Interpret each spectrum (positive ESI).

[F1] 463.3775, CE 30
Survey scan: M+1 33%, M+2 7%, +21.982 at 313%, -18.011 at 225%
57.070/8.7 <C4H9+>
64.896/6.8
69.070/21.9 <C5H9+>
81.070/8.8 <C6H9+>
83.086/15.7 <C6H11+>
97.101/7.6 <C7H13+>
118.112/7.0
165.091/100.0 <C10H13O2+>
171.137/9.6 <C10H19O2+>
195.773/6.6
201.127/7.2 <C14H17O+>
205.122/13.7 <C13H17O2+>
221.146/8.3
237.765/9.3
248.990/6.6
427.356/69.8 <C29H47O2+>
428.362/28.9
What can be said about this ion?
C29H51O4+; most likely C29H50O4 as [M+H]+. No structure assigned. Likely class: Prenol lipids. Estimated probability 0.94. It comes off at 15.3 min.
Candidates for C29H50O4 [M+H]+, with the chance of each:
  Cc1c(C)c2c(c(C)c1O)CCC(C)(CCCC(C)CCCC(C)(O)CCCC(C)(C)O)O2: 45%
  Cc1c(C)c2c(c(C)c1O)CCC(C)(CCCC(C)CC(O)CC(C)CCCC(C)(C)O)O2: 7%
  CC1=C(C)C(=O)C(CCC(C)(O)CCCC(C)CCCC(C)CCCC(C)CO)=C(C)C1=O: 4%
  something else: 44%

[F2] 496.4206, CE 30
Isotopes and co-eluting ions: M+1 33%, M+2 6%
57.034/9.5 <C3H5O+>
57.071/47.7 <C4H9+>
59.050/100.0 <C3H7O+>
69.070/4.5 <C5H9+>
71.086/63.4 <C5H11+>
83.086/4.1 <C6H11+>
85.101/60.3 <C6H13+>
87.044/30.6 <C4H7O2+>
89.060/32.5
99.117/8.0 <C7H15+>
101.096/8.3 <C6H13O+>
103.075/9.0 <C5H11O2+>
115.075/8.1 <C6H11O2+>
117.091/22.1 <C6H13O2+>
133.086/4.2
141.164/14.3 <C10H21+>
147.102/11.2 <C7H15O3+>
175.133/7.1 <C9H19O3+>
205.144/7.5 <C10H21O4+>
223.154/4.2 <C10H23O5+>
479.394/25.6 <C26H55O7+>
496.420/5.4 <precursor>
What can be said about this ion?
C26H58NO7+; most likely C26H54O7 as [M+NH4]+. No structure assigned. Estimated probability 0.95. It comes off at 14.9 min.
Candidates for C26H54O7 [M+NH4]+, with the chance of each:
  CCCCCCCCCCOCC(C)OCC(C)OCC(C)OCC(C)OCCOCCO (in silico): 21%
  something else: 79%

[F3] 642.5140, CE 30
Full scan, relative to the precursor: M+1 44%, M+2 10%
57.034/12.5 <C3H5O+>
57.070/59.3 <C4H9+>
59.050/100.0 <C3H7O+>
69.070/8.3 <C5H9+>
71.086/75.5 <C5H11+>
83.086/5.5 <C6H11+>
85.101/78.7 <C6H13+>
87.044/18.2 <C4H7O2+>
89.060/41.0 <C4H9O2+>
99.117/6.6 <C7H15+>
101.060/8.4 <C5H9O2+>
101.096/5.4 <C6H13O+>
115.075/8.8 <C6H11O2+>
117.091/28.6 <C6H13O2+>
133.086/14.2 <C6H13O3+>
141.164/17.5 <C10H21+>
175.133/5.9 <C9H19O3+>
177.112/8.4 <C8H17O4+>
257.247/10.0 <C16H33O2+>
293.196/4.8 <C14H29O6+>
369.249/4.6 <C17H37O8+>
625.488/6.6 <C33H69O10+>
642.514/30.0 <precursor>
What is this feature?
C33H72NO10+; most likely C33H68O10 as [M+NH4]+. No structure assigned. Estimated probability 0.98. It comes off at 15.3 min.
Candidates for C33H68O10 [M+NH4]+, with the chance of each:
  CCCCCCCCCCOCC(C)OCC(C)OCC(C)OCC(C)OCC(C)OCCOCCOCCOCCO (in silico): 21%
  something else: 79%

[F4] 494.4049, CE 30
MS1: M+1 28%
54.934/4.4
57.034/10.0 <C3H5O+>
57.070/74.1 <C4H9+>
59.050/67.1 <C3H7O+>
69.070/6.9 <C5H9+>
71.086/100.0 <C5H11+>
83.086/7.8 <C6H11+>
85.101/96.9 <C6H13+>
87.044/7.1 <C4H7O2+>
89.060/5.3
97.101/4.6 <C7H13+>
99.117/13.9 <C7H15+>
101.060/54.0 <C5H9O2+>
101.096/10.1 <C6H13O+>
111.117/4.9 <C8H15+>
115.075/19.3 <C6H11O2+>
117.091/24.6 <C6H13O2+>
139.148/6.4 <C10H19+>
141.164/25.3 <C10H21+>
145.086/5.0 <C7H13O3+>
199.206/8.1 <C13H27O+>
203.128/7.8 <C10H19O4+>
257.248/16.3 <C16H33O2+>
261.170/7.7 <C13H25O5+>
494.404/84.1 <precursor>
Identity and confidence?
C26H56NO7+; most likely C26H52O7 as [M+NH4]+. No structure assigned. Estimated probability 0.83. It comes off at 15.1 min.

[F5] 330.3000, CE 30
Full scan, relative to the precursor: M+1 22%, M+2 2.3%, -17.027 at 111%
55.055/4.7 <C4H7+>
57.070/27.6 <C4H9+>
67.055/11.1 <C5H7+>
69.070/14.7 <C5H9+>
71.086/30.8 <C5H11+>
81.070/24.5 <C6H9+>
83.086/18.8 <C6H11+>
95.086/14.5 <C7H11+>
97.101/16.0 <C7H13+>
107.086/8.0 <C8H11+>
109.101/8.7 <C8H13+>
111.117/11.1 <C8H15+>
123.117/15.1 <C9H15+>
125.132/4.8 <C9H17+>
133.101/5.9 <C10H13+>
141.127/26.8 <C9H17O+>
147.117/4.9 <C11H15+>
245.227/11.2 <C18H29+>
253.252/6.7 <C17H33O+>
263.237/16.5 <C18H31O+>
281.248/7.7 <C18H33O2+>
299.258/100.0 <C18H35O3+>
300.262/7.1
313.273/42.7 <C19H37O3+>
What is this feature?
The ion is C19H40NO3+. Estimated probability 1.00. It comes off at 15.0 min.

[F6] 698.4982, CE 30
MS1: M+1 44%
59.050/20.4 <C3H7O+>
87.044/4.8 <C4H7O2+>
89.060/5.4
117.091/4.9 <C6H13O2+>
119.086/100.0 <C9H11+>
120.089/4.0
681.471/9.9 <C42H65O7+>
Which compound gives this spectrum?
Tentative composition C42H68NO7+. Estimated probability 0.72. It comes off at 15.0 min.

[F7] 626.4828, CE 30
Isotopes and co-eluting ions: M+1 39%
57.034/15.5 <C3H5O+>
57.071/46.1 <C4H9+>
59.050/100.0 <C3H7O+>
67.992/5.4
69.071/4.6 <C5H9+>
71.086/60.0 <C5H11+>
85.101/62.2 <C6H13+>
87.044/15.4 <C4H7O2+>
89.060/16.1 <C4H9O2+>
99.081/4.6 <C6H11O+>
99.117/6.1 <C7H15+>
101.060/59.2 <C5H9O2+>
101.096/6.1 <C6H13O+>
115.075/15.2 <C6H11O2+>
117.091/24.4 <C6H13O2+>
133.086/11.2 <C6H13O3+>
141.164/11.3 <C10H21+>
145.086/4.4 <C7H13O3+>
175.133/8.1 <C9H19O3+>
257.247/7.0 <C16H33O2+>
626.484/70.0 <precursor>
Identity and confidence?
C32H68NO10+; most likely C32H64O10 as [M+NH4]+. No structure assigned. Estimated probability 0.92. It comes off at 15.0 min.

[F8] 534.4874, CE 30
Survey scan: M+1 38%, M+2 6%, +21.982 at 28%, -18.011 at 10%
55.055/10.3 <C4H7+>
57.071/10.8 <C4H9+>
59.050/64.6 <C3H7O+>
60.045/10.1 <C2H6NO+>
67.055/48.3 <C5H7+>
69.070/15.7 <C5H9+>
79.054/21.2 <C6H7+>
81.070/33.3 <C6H9+>
82.065/13.6 <C5H8N+>
83.086/8.9 <C6H11+>
87.044/32.1 <C4H7O2+>
89.060/10.7
91.054/14.4 <C7H7+>
93.070/10.1 <C7H9+>
95.086/24.5 <C7H11+>
96.080/13.0 <C6H10N+>
109.101/21.1 <C8H13+>
117.091/14.7 <C6H13O2+>
119.086/9.9 <C9H11+>
121.089/9.1
145.101/10.2 <C11H13+>
243.211/23.5 <C18H27+>
256.263/25.1 <C16H34NO+>
260.238/100.0 <C18H30N+>
262.253/33.9 <C18H32N+>
278.249/11.3 <C18H32NO+>
516.478/60.1 <C34H62NO2+>
517.478/12.2
Annotation?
Tentative composition C34H64NO3+. Estimated probability 0.55. It comes off at 15.0 min.

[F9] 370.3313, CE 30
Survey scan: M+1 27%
57.071/6.8 <C4H9+>
86.060/19.4 <C4H8NO+>
86.096/100.0 <C5H12N+>
104.071/4.4 <C4H10NO2+>
132.102/74.5 <C6H14NO2+>
324.329/6.0
370.333/11.0 <precursor>
Identity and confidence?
C22H44NO3+; most likely C22H43NO3 as [M+H]+. No structure assigned. Estimated probability 0.98. It comes off at 15.1 min.
Candidates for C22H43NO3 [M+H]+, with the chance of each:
  Leu-C16:0, CCCCCCCCCCCCCCCC(=O)NC(CC(C)C)C(=O)O: 30%
  N-Palmitoyl isoleucine, CCCCCCCCCCCCCCCC(=O)NC(C(=O)O)C(C)CC: 9%
  something else: 61%

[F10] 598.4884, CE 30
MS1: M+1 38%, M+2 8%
57.034/12.0 <C3H5O+>
57.071/76.2 <C4H9+>
59.050/95.3 <C3H7O+>
69.070/6.4 <C5H9+>
71.086/100.0 <C5H11+>
83.086/5.9 <C6H11+>
85.101/96.3 <C6H13+>
87.044/9.3 <C4H7O2+>
89.060/29.4
99.117/17.9 <C7H15+>
101.060/8.4 <C5H9O2+>
101.096/10.2 <C6H13O+>
103.075/11.0 <C5H11O2+>
115.075/5.8 <C6H11O2+>
117.091/29.4 <C6H13O2+>
133.086/32.8
141.163/31.4 <C10H21+>
175.133/9.8 <C9H19O3+>
191.128/17.1 <C9H19O4+>
199.206/12.2 <C13H27O+>
249.169/13.3 <C12H25O5+>
257.248/25.6 <C16H33O2+>
267.180/6.4 <C12H27O6+>
307.210/7.6 <C15H31O6+>
383.266/5.1
538.764/4.9
581.462/30.0 <C31H65O9+>
598.490/47.6 <precursor>
Annotation?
C31H68NO9+; most likely C31H64O9 as [M+NH4]+. No structure assigned. Likely class: Organooxygen compounds. Estimated probability 0.91. It comes off at 15.3 min.
Candidates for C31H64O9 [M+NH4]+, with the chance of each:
  CCCCCCCCCCOCC(C)OCC(C)OCC(C)OCC(C)OCC(C)OCCOCCOCCO (in silico): 13%
  something else: 87%

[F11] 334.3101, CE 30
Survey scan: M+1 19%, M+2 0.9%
55.055/3.4 <C4H7+>
57.071/8.9 <C4H9+>
67.055/7.5 <C5H7+>
69.070/5.1 <C5H9+>
72.045/0.8 <C3H6NO+>
74.097/2.2 <C4H12N+>
79.055/1.9 <C6H7+>
81.034/2.9 <C5H5O+>
81.070/8.9 <C6H9+>
83.086/3.3 <C6H11+>
91.054/0.8 <C7H7+>
93.070/2.7 <C7H9+>
95.049/1.0 <C6H7O+>
95.086/9.0 <C7H11+>
97.101/2.1 <C7H13+>
98.060/1.5 <C5H8NO+>
107.086/1.5 <C8H11+>
109.101/4.0 <C8H13+>
110.061/1.3 <C6H8NO+>
121.101/1.5 <C9H13+>
123.117/1.6 <C9H15+>
128.107/1.1 <C7H14NO+>
135.116/0.8 <C10H15+>
137.132/0.9 <C10H17+>
154.122/0.9 <C9H16NO+>
261.221/0.9 <C18H29O+>
278.248/0.8 <C18H32NO+>
334.311/100.0 <precursor>
Annotation?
The ion is C22H40NO+. Estimated probability 1.00. It comes off at 15.3 min.

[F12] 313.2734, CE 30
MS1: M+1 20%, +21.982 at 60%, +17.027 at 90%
55.055/17.8 <C4H7+>
57.070/71.1 <C4H9+>
67.055/30.3 <C5H7+>
69.070/43.3 <C5H9+>
71.086/82.4 <C5H11+>
79.054/12.7 <C6H7+>
81.070/65.8 <C6H9+>
83.086/43.8 <C6H11+>
95.085/37.2 <C7H11+>
97.101/46.1 <C7H13+>
107.085/20.2 <C8H11+>
109.101/26.9 <C8H13+>
111.117/22.6 <C8H15+>
121.101/9.9 <C9H13+>
123.117/32.8 <C9H15+>
125.133/8.8 <C9H17+>
133.101/15.0 <C10H13+>
141.127/58.1 <C9H17O+>
147.117/11.3 <C11H15+>
149.132/8.4 <C11H17+>
161.133/7.7 <C12H17+>
235.242/7.5 <C17H31+>
245.226/22.3 <C18H29+>
253.252/13.0 <C17H33O+>
263.237/26.7 <C18H31O+>
281.248/13.0 <C18H33O2+>
299.258/100.0 <C18H35O3+>
313.274/8.8 <precursor>
What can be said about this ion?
The ion is C19H37O3+. Likely class: Fatty Acyls. May be an in-source fragment. Estimated probability 1.00. It comes off at 15.0 min.

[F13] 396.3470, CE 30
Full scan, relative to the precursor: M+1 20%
68.095/7.3
68.099/28.1
83.085/5.0 <C6H11+>
86.097/100.0 <C5H12N+>
95.862/4.4
100.075/7.9 <C5H10NO+>
114.919/4.3
124.026/4.7
132.102/76.0 <C6H14NO2+>
311.682/4.5
350.342/6.3 <C23H44NO+>
396.345/15.6 <precursor>
What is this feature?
C24H46NO3+; most likely C24H45NO3 as [M+H]+. No structure assigned. Likely class: Carboxylic acids and derivatives. Estimated probability 0.95. It comes off at 15.3 min.

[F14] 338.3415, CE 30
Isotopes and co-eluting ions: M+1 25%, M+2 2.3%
55.055/12.6 <C4H7+>
57.070/19.7 <C4H9+>
67.055/7.5 <C5H7+>
69.070/27.5 <C5H9+>
71.086/14.7 <C5H11+>
81.070/14.8 <C6H9+>
83.086/29.4 <C6H11+>
85.101/7.3 <C6H13+>
86.060/4.6 <C4H8NO+>
93.070/5.2 <C7H9+>
95.085/14.7 <C7H11+>
97.065/6.5 <C6H9O+>
97.101/26.5 <C7H13+>
100.076/9.0 <C5H10NO+>
107.085/6.5 <C8H11+>
109.101/9.9 <C8H13+>
111.080/6.6 <C7H11O+>
111.117/9.3 <C8H15+>
114.091/8.4 <C6H12NO+>
121.101/10.8 <C9H13+>
123.117/3.9 <C9H15+>
125.096/3.8 <C8H13O+>
128.107/5.3 <C7H14NO+>
135.117/10.5 <C10H15+>
149.133/6.6 <C11H17+>
303.305/10.8 <C22H39+>
321.315/19.1 <C22H41O+>
338.342/100.0 <precursor>
What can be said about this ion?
The ion is C22H44NO+. Estimated probability 1.00. It comes off at 15.3 min.

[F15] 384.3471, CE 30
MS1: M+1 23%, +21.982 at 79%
57.071/8.2 <C4H9+>
69.070/12.6 <C5H9+>
71.086/4.7 <C5H11+>
81.070/8.6 <C6H9+>
83.086/14.4 <C6H11+>
95.085/7.1 <C7H11+>
97.101/12.1 <C7H13+>
100.075/5.7 <C5H10NO+>
109.101/6.1 <C8H13+>
111.117/4.9 <C8H15+>
114.092/4.5 <C6H12NO+>
121.101/5.9 <C9H13+>
135.117/5.6 <C10H15+>
303.305/6.5 <C22H39+>
321.315/11.3 <C22H41O+>
338.342/100.0 <C22H44NO+>
339.345/10.7
What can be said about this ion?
C23H46NO3+; most likely C23H45NO3 as [M+H]+. No structure assigned. Estimated probability 0.98. It comes off at 15.2 min.

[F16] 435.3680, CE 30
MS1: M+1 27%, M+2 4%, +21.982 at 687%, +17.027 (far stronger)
57.034/5.7 <C3H5O+>
57.070/79.2 <C4H9+>
59.050/99.8 <C3H7O+>
69.071/7.8 <C5H9+>
71.086/92.0 <C5H11+>
83.086/6.3 <C6H11+>
85.101/100.0 <C6H13+>
89.060/9.2
97.101/4.3 <C7H13+>
98.984/8.3
99.117/14.1 <C7H15+>
101.096/9.5 <C6H13O+>
103.075/29.2 <C5H11O2+>
117.091/27.3 <C6H13O2+>
133.086/8.9
141.164/26.6 <C10H21+>
161.117/10.3 <C8H17O3+>
199.206/5.1 <C13H27O+>
219.159/8.3 <C11H23O4+>
237.169/5.1 <C11H25O5+>
239.149/9.7 <C10H23O6+>
257.247/8.1 <C16H33O2+>
295.211/7.3 <C14H31O6+>
435.367/11.8 <precursor>
Identity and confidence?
C24H51O6+; most likely C24H50O6 as [M+H]+. No structure assigned. Estimated probability 0.97. It comes off at 15.1 min.

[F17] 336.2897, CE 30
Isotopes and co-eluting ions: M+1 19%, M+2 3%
55.055/1.8 <C4H7+>
67.055/2.0 <C5H7+>
67.988/1.9
67.992/4.8
69.070/3.6 <C5H9+>
71.086/12.0 <C5H11+>
72.045/10.8 <C3H6NO+>
81.070/4.1 <C6H9+>
83.086/2.6 <C6H11+>
93.070/2.9 <C7H9+>
95.086/5.0 <C7H11+>
99.081/5.9 <C6H11O+>
107.086/2.3 <C8H11+>
109.065/2.4 <C7H9O+>
109.101/3.0 <C8H13+>
114.091/3.1 <C6H12NO+>
119.086/1.7 <C9H11+>
121.101/2.0 <C9H13+>
128.107/2.7 <C7H14NO+>
133.101/1.7 <C10H13+>
142.122/1.8 <C8H16NO+>
156.138/1.8 <C9H18NO+>
165.128/5.2 <C11H17O+>
175.148/2.6 <C13H19+>
212.165/2.3 <C12H22NO2+>
238.216/19.6 <C15H28NO+>
291.232/13.3 <C19H31O2+>
336.290/100.0 <precursor>
Annotation?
C21H38NO2+; most likely C21H37NO2 as [M+H]+. No structure assigned. Estimated probability 0.72. It comes off at 14.9 min.

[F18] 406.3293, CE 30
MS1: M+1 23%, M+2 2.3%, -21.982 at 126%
57.071/4.4 <C4H9+>
59.050/3.1 <C3H7O+>
71.086/7.2 <C5H11+>
85.101/7.1 <C6H13+>
115.075/2.5 <C6H11O2+>
117.091/1.6 <C6H13O2+>
141.164/1.4 <C10H21+>
257.248/1.3 <C16H33O2+>
360.324/29.6 <C22H43NNaO+>
361.328/1.3
406.329/100.0 <precursor>
Best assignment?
C23H45NNaO3+; most likely C23H45NO3 as [M+Na]+. No structure assigned. This ion alone may not settle the call. Estimated probability 0.91. It comes off at 15.2 min.

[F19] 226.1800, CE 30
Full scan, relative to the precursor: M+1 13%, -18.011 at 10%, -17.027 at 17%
67.055/39.3 <C5H7+>
68.002/90.3
69.070/14.5 <C5H9+>
79.055/13.6 <C6H7+>
81.070/98.3 <C6H9+>
83.086/19.1 <C6H11+>
90.977/33.2
93.070/39.7 <C7H9+>
95.085/100.0 <C7H11+>
97.065/18.1 <C6H9O+>
97.102/16.5 <C7H13+>
105.070/17.1 <C8H9+>
107.086/47.7 <C8H11+>
109.101/12.8 <C8H13+>
119.086/13.5 <C9H11+>
119.098/11.9
121.101/18.8 <C9H13+>
131.086/33.0 <C10H11+>
145.101/14.5 <C11H13+>
149.132/20.9 <C11H17+>
163.148/32.6 <C12H19+>
165.799/12.2
173.133/68.1 <C13H17+>
191.143/31.3 <C13H19O+>
209.153/36.4 <C13H21O2+>
226.180/43.4 <precursor>
Which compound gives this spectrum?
The ion is C13H24NO2+. Estimated probability 1.00. It comes off at 15.1 min.

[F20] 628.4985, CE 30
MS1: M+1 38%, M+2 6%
57.034/10.8 <C3H5O+>
57.070/66.8 <C4H9+>
59.050/100.0 <C3H7O+>
69.071/6.2 <C5H9+>
71.086/87.3 <C5H11+>
83.086/5.6 <C6H11+>
85.101/85.4 <C6H13+>
87.044/11.9 <C4H7O2+>
89.060/55.4 <C4H9O2+>
99.117/11.4 <C7H15+>
101.060/5.0 <C5H9O2+>
101.096/7.3 <C6H13O+>
115.075/8.1 <C6H11O2+>
117.091/34.9 <C6H13O2+>
133.086/39.9 <C6H13O3+>
139.148/5.7 <C10H19+>
141.164/20.0 <C10H21+>
175.133/5.2 <C9H19O3+>
177.112/10.6 <C8H17O4+>
199.206/8.5 <C13H27O+>
221.139/4.4 <C10H21O5+>
239.149/8.4 <C10H23O6+>
257.247/18.2 <C16H33O2+>
297.190/11.1 <C13H29O7+>
355.233/10.7 <C16H35O8+>
415.253/8.3 <C18H39O10+>
611.473/11.5 <C32H67O10+>
628.500/59.9 <precursor>
What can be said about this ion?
C32H70NO10+; most likely C32H66O10 as [M+NH4]+. No structure assigned. Likely class: Organooxygen compounds. Estimated probability 0.95. It comes off at 15.0 min.
Candidates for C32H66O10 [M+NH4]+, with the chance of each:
  CCCCCCCCCCOCC(C)OCC(C)OCC(C)OCC(C)OCCOCCOCCOCCOCCO (in silico): 17%
  something else: 83%

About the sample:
Mass spectrometer: Thermo Scientific Q Exactive Plus
